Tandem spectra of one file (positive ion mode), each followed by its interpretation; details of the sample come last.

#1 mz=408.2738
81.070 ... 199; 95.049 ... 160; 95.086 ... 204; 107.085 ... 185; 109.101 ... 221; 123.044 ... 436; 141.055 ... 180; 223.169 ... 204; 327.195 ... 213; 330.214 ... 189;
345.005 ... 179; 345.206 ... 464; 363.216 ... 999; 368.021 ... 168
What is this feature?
Likely formula C23H34O5 ([M+NH4]+, ion C23H38NO5+). Class: Prenol lipids. Retention 324 s.
Peaks:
81.070: C6H9+
95.049: C6H7O+
95.086: C7H11+
107.085: C8H11+
109.101: C8H13+
123.044: C7H7O2+
141.055: C7H9O3+
223.169: C14H23O2+
327.195: C21H27O3+
345.206: C21H29O4+
363.216: C21H31O5+

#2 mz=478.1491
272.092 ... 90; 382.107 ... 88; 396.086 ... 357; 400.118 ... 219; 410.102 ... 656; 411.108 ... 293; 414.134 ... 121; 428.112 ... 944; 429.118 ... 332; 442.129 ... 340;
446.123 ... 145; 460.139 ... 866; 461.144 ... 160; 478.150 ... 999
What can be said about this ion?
Likely formula C26H23NO8 ([M+H]+, ion C26H24NO8+). Retention 326 s.
Peaks:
272.092: C15H14NO4+
382.107: C24H16NO4+
396.086: C24H14NO5+
400.118: C24H18NO5+
410.102: C25H16NO5+
414.134: C25H20NO5+
428.112: C25H18NO6+
442.129: C26H20NO6+
446.123: C25H20NO7+
460.139: C26H22NO7+
478.150: C26H24NO8+ (precursor)

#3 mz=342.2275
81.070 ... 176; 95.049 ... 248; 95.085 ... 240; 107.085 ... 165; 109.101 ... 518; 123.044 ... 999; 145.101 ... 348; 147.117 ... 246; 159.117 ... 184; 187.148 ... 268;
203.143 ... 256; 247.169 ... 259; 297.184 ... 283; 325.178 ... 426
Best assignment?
Likely formula C18H28O5 ([M+NH4]+, ion C18H32NO5+). Retention 331 s.
Peaks:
81.070: C6H9+
95.049: C6H7O+
95.085: C7H11+
107.085: C8H11+
109.101: C8H13+
123.044: C7H7O2+
145.101: C11H13+
147.117: C11H15+
159.117: C12H15+
187.148: C14H19+
247.169: C16H23O2+

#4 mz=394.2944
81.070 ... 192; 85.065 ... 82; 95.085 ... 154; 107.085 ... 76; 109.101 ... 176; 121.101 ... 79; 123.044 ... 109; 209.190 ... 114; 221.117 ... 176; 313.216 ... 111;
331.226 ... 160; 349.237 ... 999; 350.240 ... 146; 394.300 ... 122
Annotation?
Tentative composition C23H40NO4+. Retention 331 s.
Peaks:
81.070: C6H9+
85.065: C5H9O+
95.085: C7H11+
107.085: C8H11+
109.101: C8H13+
123.044: C7H7O2+
209.190: C14H25O+
221.117: C13H17O3+
313.216: C21H29O2+
331.226: C21H31O3+
349.237: C21H33O4+
394.300: C23H40NO4+ (precursor)

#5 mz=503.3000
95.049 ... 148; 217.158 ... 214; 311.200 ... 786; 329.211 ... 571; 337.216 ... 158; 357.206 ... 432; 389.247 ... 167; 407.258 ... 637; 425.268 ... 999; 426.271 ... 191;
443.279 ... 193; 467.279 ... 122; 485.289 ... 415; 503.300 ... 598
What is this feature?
Ion formula C29H43O7+; adduct and structure open. Retention 333 s.
Peaks:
95.049: C6H7O+
217.158: C15H21O+
311.200: C21H27O2+
329.211: C21H29O3+
337.216: C23H29O2+
357.206: C22H29O4+
389.247: C27H33O2+
407.258: C27H35O3+
425.268: C27H37O4+
443.279: C27H39O5+
467.279: C29H39O5+
485.289: C29H41O6+
503.300: C29H43O7+ (precursor)

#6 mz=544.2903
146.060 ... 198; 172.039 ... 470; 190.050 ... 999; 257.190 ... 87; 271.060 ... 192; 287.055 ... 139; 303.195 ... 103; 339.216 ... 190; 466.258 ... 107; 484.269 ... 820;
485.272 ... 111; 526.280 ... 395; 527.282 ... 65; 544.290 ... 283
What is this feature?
Ion formula C30H42NO8+; adduct and structure open. Retention 333 s.
Peaks:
146.060: C9H8NO+
172.039: C10H6NO2+
190.050: C10H8NO3+
257.190: C18H25O+
271.060: C15H11O5+
287.055: C15H11O6+
303.195: C19H27O3+
339.216: C19H31O5+
466.258: C28H36NO5+
484.269: C28H38NO6+
526.280: C30H40NO7+
544.290: C30H42NO8+ (precursor)

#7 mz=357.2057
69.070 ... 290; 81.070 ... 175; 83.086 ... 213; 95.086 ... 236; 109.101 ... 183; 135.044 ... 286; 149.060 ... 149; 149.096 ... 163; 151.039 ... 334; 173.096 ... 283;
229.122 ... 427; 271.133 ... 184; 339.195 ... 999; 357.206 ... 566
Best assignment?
Ion formula C22H29O4+; adduct and structure open. Co-elutes with scan 5, which gives this ion as a fragment: possibly formed in the source. Retention 334 s.
Peaks:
69.070: C5H9+
81.070: C6H9+
83.086: C6H11+
95.086: C7H11+
109.101: C8H13+
135.044: C8H7O2+
149.060: C9H9O2+
149.096: C10H13O+
151.039: C8H7O3+
173.096: C12H13O+
229.122: C15H17O2+
271.133: C17H19O3+
339.195: C22H27O3+
357.206: C22H29O4+ (precursor)

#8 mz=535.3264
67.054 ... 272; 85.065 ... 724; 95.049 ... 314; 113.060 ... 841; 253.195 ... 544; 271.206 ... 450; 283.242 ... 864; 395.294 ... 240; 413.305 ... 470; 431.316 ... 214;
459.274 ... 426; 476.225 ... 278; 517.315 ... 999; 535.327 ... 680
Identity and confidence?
Ion formula C30H47O8+; adduct and structure open. Class: Steroids and steroid derivatives. Retention 334 s.
Peaks:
67.054: C5H7+
85.065: C5H9O+
95.049: C6H7O+
113.060: C6H9O2+
253.195: C19H25+
271.206: C19H27O+
283.242: C21H31+
395.294: C27H39O2+
413.305: C27H41O3+
431.316: C27H43O4+
459.274: C27H39O6+
517.315: C30H45O7+
535.327: C30H47O8+ (precursor)

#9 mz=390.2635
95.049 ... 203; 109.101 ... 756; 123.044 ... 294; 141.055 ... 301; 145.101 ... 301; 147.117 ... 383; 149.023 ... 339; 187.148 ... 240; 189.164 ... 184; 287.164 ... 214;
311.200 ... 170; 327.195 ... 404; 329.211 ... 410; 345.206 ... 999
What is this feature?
Ion formula C23H36NO4+; adduct and structure open. Retention 340 s.
Peaks:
95.049: C6H7O+
109.101: C8H13+
123.044: C7H7O2+
141.055: C7H9O3+
145.101: C11H13+
147.117: C11H15+
149.023: C8H5O3+
187.148: C14H19+
189.164: C14H21+
287.164: C18H23O3+
311.200: C21H27O2+
327.195: C21H27O3+
329.211: C21H29O3+
345.206: C21H29O4+

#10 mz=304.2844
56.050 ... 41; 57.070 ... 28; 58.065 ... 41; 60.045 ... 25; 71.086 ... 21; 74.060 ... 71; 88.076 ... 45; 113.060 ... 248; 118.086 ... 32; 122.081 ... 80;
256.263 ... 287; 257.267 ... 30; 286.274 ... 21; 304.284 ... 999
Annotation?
Ion formula C17H38NO3+; adduct and structure open. Class: Organonitrogen compounds. Retention 340 s.
Peaks:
56.050: C3H6N+
57.070: C4H9+
58.065: C3H8N+
60.045: C2H6NO+
71.086: C5H11+
74.060: C3H8NO+
88.076: C4H10NO+
113.060: C6H9O2+
118.086: C5H12NO2+
122.081: C4H12NO3+
256.263: C16H34NO+
286.274: C17H36NO2+
304.284: C17H38NO3+ (precursor)

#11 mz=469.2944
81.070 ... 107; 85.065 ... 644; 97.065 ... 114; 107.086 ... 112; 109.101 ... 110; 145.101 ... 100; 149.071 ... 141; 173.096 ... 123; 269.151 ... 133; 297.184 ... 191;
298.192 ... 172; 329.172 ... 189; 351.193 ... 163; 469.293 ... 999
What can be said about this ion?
Tentative composition C29H41O5+. This ion alone may not settle the call. Retention 341 s.
Peaks:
81.070: C6H9+
85.065: C5H9O+
97.065: C6H9O+
107.086: C8H11+
109.101: C8H13+
145.101: C11H13+
173.096: C12H13O+
297.184: C20H25O2+
298.192: C20H26O2+•
469.293: C29H41O5+ (precursor)

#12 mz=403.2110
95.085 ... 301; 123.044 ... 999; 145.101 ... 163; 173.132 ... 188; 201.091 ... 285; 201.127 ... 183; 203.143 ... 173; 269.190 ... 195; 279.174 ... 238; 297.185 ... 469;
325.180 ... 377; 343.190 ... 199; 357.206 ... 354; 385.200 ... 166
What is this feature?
Ion formula C23H31O6+; adduct and structure open. Class: Prenol lipids. Retention 341 s.
Peaks:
95.085: C7H11+
123.044: C7H7O2+
145.101: C11H13+
173.132: C13H17+
201.091: C13H13O2+
201.127: C14H17O+
203.143: C14H19O+
269.190: C19H25O+
279.174: C20H23O+
297.185: C20H25O2+
325.180: C21H25O3+
343.190: C21H27O4+
357.206: C22H29O4+
385.200: C23H29O5+

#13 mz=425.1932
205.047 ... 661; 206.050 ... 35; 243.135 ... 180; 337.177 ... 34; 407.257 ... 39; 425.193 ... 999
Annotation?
Likely formula C23H30O6 ([M+Na]+, ion C23H30NaO6+). Retention 342 s.
Peaks:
205.047: C9H10NaO4+
243.135: C14H20NaO2+
337.177: C20H26NaO3+
425.193: C23H30NaO6+ (precursor)

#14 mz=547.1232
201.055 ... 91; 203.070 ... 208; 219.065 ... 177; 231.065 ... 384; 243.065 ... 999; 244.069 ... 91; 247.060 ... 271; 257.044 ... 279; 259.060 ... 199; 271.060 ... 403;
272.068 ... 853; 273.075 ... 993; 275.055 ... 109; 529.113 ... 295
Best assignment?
Ion formula C29H23O11+; adduct and structure open. Retention 346 s.
Peaks:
201.055: C12H9O3+
203.070: C12H11O3+
219.065: C12H11O4+
231.065: C13H11O4+
243.065: C14H11O4+
247.060: C13H11O5+
257.044: C14H9O5+
259.060: C14H11O5+
271.060: C15H11O5+
272.068: C15H12O5+•
273.075: C15H13O5+
275.055: C14H11O6+
529.113: C29H21O10+

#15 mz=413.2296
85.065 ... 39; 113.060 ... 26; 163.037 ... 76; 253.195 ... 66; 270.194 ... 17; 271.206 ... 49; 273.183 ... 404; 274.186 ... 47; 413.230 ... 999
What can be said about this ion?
Likely formula C23H34O5 ([M+Na]+, ion C23H34NaO5+). Retention 347 s.
Candidates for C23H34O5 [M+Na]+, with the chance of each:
Tricycloalternarene D, CC(=O)COC(C)CCCC(C)C1=CCC2(C)OC3=C(CC12)C(=O)C(O)CC3, p=0.42
CC(=O)OCC(C)CCCC(C)C1=CCC2(C)OC3=C(CC12)C(=O)C(O)CC3, p=0.10
none of these, p=0.48
Peaks:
85.065: C5H9O+
113.060: C6H9O2+
163.037: C7H8NaO3+
253.195: C19H25+
271.206: C19H27O+
273.183: C16H26NaO2+
413.230: C23H34NaO5+ (precursor)

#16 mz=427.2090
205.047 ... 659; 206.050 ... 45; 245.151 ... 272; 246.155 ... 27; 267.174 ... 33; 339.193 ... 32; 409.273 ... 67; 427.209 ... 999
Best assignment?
Likely formula C23H32O6 ([M+Na]+, ion C23H32NaO6+). Retention 347 s.
Peaks:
205.047: C9H10NaO4+
245.151: C14H22NaO2+
267.174: C19H23O+
339.193: C20H28NaO3+
427.209: C23H32NaO6+ (precursor)

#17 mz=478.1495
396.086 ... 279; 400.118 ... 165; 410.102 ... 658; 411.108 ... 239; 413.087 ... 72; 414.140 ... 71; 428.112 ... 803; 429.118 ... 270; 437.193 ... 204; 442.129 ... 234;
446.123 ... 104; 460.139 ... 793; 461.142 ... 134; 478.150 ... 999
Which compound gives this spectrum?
Ion formula C26H24NO8+; adduct and structure open. Retention 349 s.
Peaks:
396.086: C24H14NO5+
400.118: C24H18NO5+
410.102: C25H16NO5+
428.112: C25H18NO6+
442.129: C26H20NO6+
446.123: C25H20NO7+
460.139: C26H22NO7+
478.150: C26H24NO8+ (precursor)

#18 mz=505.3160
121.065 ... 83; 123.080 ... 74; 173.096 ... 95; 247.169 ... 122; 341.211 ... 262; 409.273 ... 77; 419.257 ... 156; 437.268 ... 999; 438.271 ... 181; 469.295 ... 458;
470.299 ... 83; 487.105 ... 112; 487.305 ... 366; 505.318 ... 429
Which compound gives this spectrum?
Ion formula C29H45O7+; adduct and structure open. Retention 349 s.
Peaks:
121.065: C8H9O+
123.080: C8H11O+
173.096: C12H13O+
247.169: C16H23O2+
341.211: C22H29O3+
409.273: C27H37O3+
419.257: C28H35O3+
437.268: C28H37O4+
469.295: C29H41O5+
487.305: C29H43O6+
505.318: C29H45O7+ (precursor)

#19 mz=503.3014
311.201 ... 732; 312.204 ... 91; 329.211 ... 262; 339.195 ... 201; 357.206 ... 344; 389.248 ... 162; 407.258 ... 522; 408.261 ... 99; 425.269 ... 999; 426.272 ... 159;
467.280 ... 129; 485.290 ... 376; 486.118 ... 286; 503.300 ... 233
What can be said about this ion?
Ion formula C29H43O7+; adduct and structure open. Retention 355 s.
Peaks:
311.201: C21H27O2+
329.211: C21H29O3+
339.195: C22H27O3+
357.206: C22H29O4+
389.248: C27H33O2+
407.258: C27H35O3+
425.269: C27H37O4+
467.280: C29H39O5+
485.290: C29H41O6+
503.300: C29H43O7+ (precursor)

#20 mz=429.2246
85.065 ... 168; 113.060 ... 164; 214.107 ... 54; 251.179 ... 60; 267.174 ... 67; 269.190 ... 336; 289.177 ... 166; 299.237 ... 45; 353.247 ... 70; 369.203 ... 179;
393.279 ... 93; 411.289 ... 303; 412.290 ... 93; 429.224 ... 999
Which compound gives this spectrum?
Likely formula C23H34O6 ([M+Na]+, ion C23H34NaO6+). Retention 366 s.
Peaks:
85.065: C5H9O+
113.060: C6H9O2+
251.179: C19H23+
267.174: C19H23O+
269.190: C19H25O+
289.177: C16H26NaO3+
299.237: C21H31O+
369.203: C21H30NaO4+
429.224: C23H34NaO6+ (precursor)

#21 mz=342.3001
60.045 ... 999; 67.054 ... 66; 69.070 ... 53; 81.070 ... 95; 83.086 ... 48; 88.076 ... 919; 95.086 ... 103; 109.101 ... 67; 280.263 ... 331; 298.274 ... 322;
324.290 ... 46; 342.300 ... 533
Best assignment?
Tentative composition C20H40NO3+. Retention 367 s.
Peaks:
60.045: C2H6NO+
67.054: C5H7+
69.070: C5H9+
81.070: C6H9+
83.086: C6H11+
88.076: C4H10NO+
95.086: C7H11+
109.101: C8H13+
280.263: C18H34NO+
298.274: C18H36NO2+
324.290: C20H38NO2+
342.300: C20H40NO3+ (precursor)

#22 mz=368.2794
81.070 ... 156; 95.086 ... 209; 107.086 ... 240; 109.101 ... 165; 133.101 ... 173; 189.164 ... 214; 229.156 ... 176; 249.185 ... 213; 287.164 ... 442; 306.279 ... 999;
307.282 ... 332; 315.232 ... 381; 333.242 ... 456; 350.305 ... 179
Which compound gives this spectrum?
Ion formula C21H38NO4+; adduct and structure open. Retention 369 s.
Peaks:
81.070: C6H9+
95.086: C7H11+
107.086: C8H11+
109.101: C8H13+
133.101: C10H13+
189.164: C14H21+
249.185: C16H25O2+
306.279: C20H36NO+
315.232: C21H31O2+
333.242: C21H33O3+

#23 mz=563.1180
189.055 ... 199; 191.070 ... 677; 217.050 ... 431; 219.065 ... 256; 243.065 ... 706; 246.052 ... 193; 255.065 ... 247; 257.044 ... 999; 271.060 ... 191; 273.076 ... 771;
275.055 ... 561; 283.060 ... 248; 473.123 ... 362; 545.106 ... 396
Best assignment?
Likely formula C29H22O12 ([M+H]+, ion C29H23O12+). Retention 376 s.
Peaks:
189.055: C11H9O3+
191.070: C11H11O3+
217.050: C12H9O4+
219.065: C12H11O4+
243.065: C14H11O4+
246.052: C13H10O5+•
255.065: C15H11O4+
257.044: C14H9O5+
271.060: C15H11O5+
273.076: C15H13O5+
275.055: C14H11O6+
283.060: C16H11O5+
473.123: C27H21O8+
545.106: C29H21O11+

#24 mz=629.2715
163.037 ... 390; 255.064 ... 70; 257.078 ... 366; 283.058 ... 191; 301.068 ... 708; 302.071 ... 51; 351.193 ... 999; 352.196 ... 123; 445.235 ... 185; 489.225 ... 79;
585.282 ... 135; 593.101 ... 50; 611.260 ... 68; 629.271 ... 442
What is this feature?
Likely formula C35H42O9 ([M+Na]+, ion C35H42NaO9+). Retention 384 s.
Peaks:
163.037: C7H8NaO3+
257.078: C13H14NaO4+
283.058: C14H12NaO5+
301.068: C14H14NaO6+
351.193: C21H28NaO3+
445.235: C27H34NaO4+
489.225: C28H34NaO6+
585.282: C34H42NaO7+
611.260: C35H40NaO8+
629.271: C35H42NaO9+ (precursor)

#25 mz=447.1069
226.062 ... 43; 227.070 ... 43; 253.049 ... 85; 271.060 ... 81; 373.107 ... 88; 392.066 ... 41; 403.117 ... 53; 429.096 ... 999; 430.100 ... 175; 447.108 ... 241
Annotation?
Likely formula C25H18O8 ([M+H]+, ion C25H19O8+). Retention 392 s.
Peaks:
227.070: C14H11O3+
253.049: C15H9O4+
271.060: C15H11O5+
373.107: C23H17O5+
403.117: C24H19O6+
429.096: C25H17O7+
447.108: C25H19O8+ (precursor)

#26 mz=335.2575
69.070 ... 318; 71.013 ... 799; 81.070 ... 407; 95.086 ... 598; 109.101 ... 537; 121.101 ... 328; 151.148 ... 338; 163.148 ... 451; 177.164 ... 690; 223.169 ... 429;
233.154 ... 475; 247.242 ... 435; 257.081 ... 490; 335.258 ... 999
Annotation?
Ion formula C21H35O3+; adduct and structure open. Retention 397 s.
Peaks:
69.070: C5H9+
71.013: C3H3O2+
81.070: C6H9+
95.086: C7H11+
109.101: C8H13+
151.148: C11H19+
163.148: C12H19+
177.164: C13H21+
223.169: C14H23O2+
233.154: C15H21O2+
247.242: C18H31+
335.258: C21H35O3+ (precursor)

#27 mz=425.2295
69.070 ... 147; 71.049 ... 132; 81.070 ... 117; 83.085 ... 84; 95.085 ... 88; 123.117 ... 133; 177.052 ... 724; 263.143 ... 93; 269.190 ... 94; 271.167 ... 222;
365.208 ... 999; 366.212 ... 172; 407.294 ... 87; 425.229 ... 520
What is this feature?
Likely formula C24H34O5 ([M+Na]+, ion C24H34NaO5+). Retention 398 s.
Peaks:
69.070: C5H9+
71.049: C4H7O+
81.070: C6H9+
83.085: C6H11+
95.085: C7H11+
123.117: C9H15+
177.052: C8H10NaO3+
269.190: C19H25O+
271.167: C16H24NaO2+
365.208: C22H30NaO3+
425.229: C24H34NaO5+ (precursor)

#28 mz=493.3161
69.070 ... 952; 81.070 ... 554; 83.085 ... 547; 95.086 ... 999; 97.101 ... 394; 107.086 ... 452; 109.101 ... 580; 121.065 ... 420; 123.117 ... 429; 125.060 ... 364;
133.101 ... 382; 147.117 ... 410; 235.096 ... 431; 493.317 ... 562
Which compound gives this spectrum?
Ion formula C28H45O7+; adduct and structure open. Retention 407 s.
Peaks:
69.070: C5H9+
81.070: C6H9+
83.085: C6H11+
95.086: C7H11+
97.101: C7H13+
107.086: C8H11+
109.101: C8H13+
121.065: C8H9O+
123.117: C9H15+
125.060: C7H9O2+
133.101: C10H13+
147.117: C11H15+
235.096: C13H15O4+
493.317: C28H45O7+ (precursor)

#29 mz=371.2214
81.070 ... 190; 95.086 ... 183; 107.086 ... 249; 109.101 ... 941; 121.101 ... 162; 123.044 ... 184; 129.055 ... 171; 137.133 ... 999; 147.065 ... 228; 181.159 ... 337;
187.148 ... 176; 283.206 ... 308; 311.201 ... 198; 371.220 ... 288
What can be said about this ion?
Ion formula C23H31O4+; adduct and structure open. Class: Prenol lipids. Retention 408 s.
Peaks:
81.070: C6H9+
95.086: C7H11+
107.086: C8H11+
109.101: C8H13+
123.044: C7H7O2+
129.055: C6H9O3+
137.133: C10H17+
147.065: C6H11O4+
181.159: C12H21O+
187.148: C14H19+
283.206: C20H27O+
311.201: C21H27O2+
371.220: C23H31O4+ (precursor)

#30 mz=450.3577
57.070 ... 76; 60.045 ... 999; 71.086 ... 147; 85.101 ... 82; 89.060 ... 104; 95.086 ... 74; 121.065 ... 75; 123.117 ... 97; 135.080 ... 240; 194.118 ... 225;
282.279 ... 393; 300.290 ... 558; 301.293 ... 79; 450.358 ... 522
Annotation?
The ion is best explained as C27H48NO4+. Retention 416 s.
Peaks:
57.070: C4H9+
60.045: C2H6NO+
71.086: C5H11+
85.101: C6H13+
95.086: C7H11+
121.065: C8H9O+
123.117: C9H15+
135.080: C9H11O+
194.118: C11H16NO2+
282.279: C18H36NO+
300.290: C18H38NO2+
450.358: C27H48NO4+ (precursor)

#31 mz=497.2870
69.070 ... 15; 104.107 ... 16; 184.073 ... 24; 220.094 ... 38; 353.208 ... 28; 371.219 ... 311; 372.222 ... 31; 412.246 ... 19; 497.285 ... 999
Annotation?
Likely formula C28H42O6 ([M+Na]+, ion C28H42NaO6+). Retention 434 s.
Peaks:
69.070: C5H9+
353.208: C21H30NaO3+
371.219: C21H32NaO4+
497.285: C28H42NaO6+ (precursor)

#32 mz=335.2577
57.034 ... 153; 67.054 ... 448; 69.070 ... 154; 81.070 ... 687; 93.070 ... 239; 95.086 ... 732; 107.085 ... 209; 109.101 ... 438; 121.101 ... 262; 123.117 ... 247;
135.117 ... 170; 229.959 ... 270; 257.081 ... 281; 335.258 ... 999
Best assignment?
Ion formula C21H35O3+; adduct and structure open. Retention 436 s.
Peaks:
57.034: C3H5O+
67.054: C5H7+
69.070: C5H9+
81.070: C6H9+
93.070: C7H9+
95.086: C7H11+
107.085: C8H11+
109.101: C8H13+
123.117: C9H15+
135.117: C10H15+
335.258: C21H35O3+ (precursor)

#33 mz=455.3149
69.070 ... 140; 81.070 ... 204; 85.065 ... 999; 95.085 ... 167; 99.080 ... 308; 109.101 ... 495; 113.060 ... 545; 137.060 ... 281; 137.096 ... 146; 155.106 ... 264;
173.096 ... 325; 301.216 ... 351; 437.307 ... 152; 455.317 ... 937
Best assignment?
Tentative composition C29H43O4+. Retention 443 s.
Peaks:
69.070: C5H9+
81.070: C6H9+
85.065: C5H9O+
95.085: C7H11+
99.080: C6H11O+
109.101: C8H13+
113.060: C6H9O2+
137.060: C8H9O2+
137.096: C9H13O+
155.106: C9H15O2+
173.096: C12H13O+
301.216: C20H29O2+
455.317: C29H43O4+ (precursor)

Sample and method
Organism or sample type: Alternaria
Mass spectrometer: Q Exactive
Extract: ethyl acetate
Time: 3 weeks
Material: fungal culture extract
Method: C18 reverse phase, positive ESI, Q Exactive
Study: Chemical and Genetic Fungal Diversity
